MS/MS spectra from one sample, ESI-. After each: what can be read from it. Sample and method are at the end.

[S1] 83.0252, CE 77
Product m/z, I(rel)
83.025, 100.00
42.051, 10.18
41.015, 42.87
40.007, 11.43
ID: The ion is C3H3N2O-. It comes off at 306 s.
Ranked candidates for C3H4N2O [M-H]-: 1,3-Dihydroimidazol-2-one, O=c1[nH]cc[nH]1: 0.13; Cyanoacetamide, N#CCC(N)=O: 0.03; something else: 0.84

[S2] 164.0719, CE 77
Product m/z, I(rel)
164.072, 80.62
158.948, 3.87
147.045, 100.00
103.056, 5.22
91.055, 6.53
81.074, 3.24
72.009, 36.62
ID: Best structure, with high confidence: Phenylalanine, NC(Cc1ccccc1)C(=O)O (C9H11NO2, [M-H]-). Likely class: Carboxylic acids and derivatives. It comes off at 307 s.
Ranked candidates for C9H11NO2 [M-H]-: Phenylalanine, NC(Cc1ccccc1)C(=O)O: 0.97; something else: 0.03
Peak formulas, by exact mass: 72.009 C2H2NO2- loss of C7H8; 91.055 C7H7- (piece *Cc1ccccc1); 103.056 C8H7- loss of CH3NO2; 147.045 C9H7O2- loss of NH3; 164.072 C9H10NO2- (precursor)

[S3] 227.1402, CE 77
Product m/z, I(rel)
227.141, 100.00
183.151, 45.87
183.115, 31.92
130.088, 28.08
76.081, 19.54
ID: Ion C11H19N2O3-, likely [M-H]- of C11H20N2O3; structure open. Likely class: Carboxylic acids and derivatives. It comes off at 308 s.
Ranked candidates for C11H20N2O3 [M-H]-: Pro-ile, CCC(C)C(NC(=O)C1CCCN1)C(=O)O: 0.17; something else: 0.83
Peak formulas, by exact mass: 130.088 C6H12NO2- loss of C5H7NO; 183.115 C9H15N2O2- loss of C2H4O; 183.151 C10H19N2O- loss of CO2; 227.141 C11H19N2O3- (precursor)

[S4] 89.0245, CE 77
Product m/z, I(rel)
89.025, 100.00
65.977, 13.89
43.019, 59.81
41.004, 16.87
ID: The ion is C3H5O3-. It comes off at 309 s.
Peak formulas, by exact mass: 41.004 C2HO- loss of CH4O2; 43.019 C2H3O- loss of CH2O2; 89.025 C3H5O3- (precursor)

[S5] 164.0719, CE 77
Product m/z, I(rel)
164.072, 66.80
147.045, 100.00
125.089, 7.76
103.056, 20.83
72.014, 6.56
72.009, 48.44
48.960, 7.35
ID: Best structure, with high confidence: Phenylalanine, NC(Cc1ccccc1)C(=O)O (C9H11NO2, [M-H]-). Likely class: Carboxylic acids and derivatives. It comes off at 310 s.
Ranked candidates for C9H11NO2 [M-H]-: Phenylalanine, NC(Cc1ccccc1)C(=O)O: 0.95; something else: 0.05
Peak formulas, by exact mass: 72.009 C2H2NO2- loss of C7H8; 103.056 C8H7- loss of CH3NO2; 147.045 C9H7O2- loss of NH3; 164.072 C9H10NO2- (precursor)

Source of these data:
Sample origin: Escherichia coli
MS platform: Thermo Orbitrap Exploris 240
Preparation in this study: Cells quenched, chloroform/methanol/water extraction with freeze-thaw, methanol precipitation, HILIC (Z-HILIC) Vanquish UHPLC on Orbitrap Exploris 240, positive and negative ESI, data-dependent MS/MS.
Strain: clinical isolate
Time: 0 h
Material: bacterial cell pellet
Treatment: untreated growth control
Data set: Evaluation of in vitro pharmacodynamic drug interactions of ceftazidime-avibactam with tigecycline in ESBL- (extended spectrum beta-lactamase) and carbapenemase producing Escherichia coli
